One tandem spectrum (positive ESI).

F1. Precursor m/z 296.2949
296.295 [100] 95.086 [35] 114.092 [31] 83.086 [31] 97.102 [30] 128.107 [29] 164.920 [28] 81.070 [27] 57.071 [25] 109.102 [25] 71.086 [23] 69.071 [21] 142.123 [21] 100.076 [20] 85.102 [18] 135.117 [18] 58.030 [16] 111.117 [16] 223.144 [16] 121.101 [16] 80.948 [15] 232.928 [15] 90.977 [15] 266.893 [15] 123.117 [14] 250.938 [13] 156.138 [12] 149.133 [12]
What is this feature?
Composition C19H38NO+; not identified further. Elutes at 5.4 min.
Assigned peaks: 296.295: precursor; 156.138: C9H18NO+ (loss of C10H20); 149.133: C11H17+ (loss of C8H21NO); 142.123: C8H16NO+ (loss of C11H22); 135.117: C10H15+ (loss of C9H23NO); 128.107: C7H14NO+ (loss of C12H24); 121.101: C9H13+ (loss of C10H25NO); 114.092: C6H12NO+ (loss of C13H26); 111.117: C8H15+ (loss of C11H23NO); 109.102: C8H13+ (loss of C11H25NO); 100.076: C5H10NO+ (loss of C14H28); 97.102: C7H13+ (loss of C12H25NO); 95.086: C7H11+; 85.102: C6H13+; 83.086: C6H11+; 81.070: C6H9+; 71.086: C5H11+; 69.071: C5H9+; 58.030: C2H4NO+; 57.071: C4H9+

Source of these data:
Species: Mus musculus
MS platform: Q Exactive Plus
Sample: strain: Neuro-2a; treatment: imidacloprid; material: cells
Dataset: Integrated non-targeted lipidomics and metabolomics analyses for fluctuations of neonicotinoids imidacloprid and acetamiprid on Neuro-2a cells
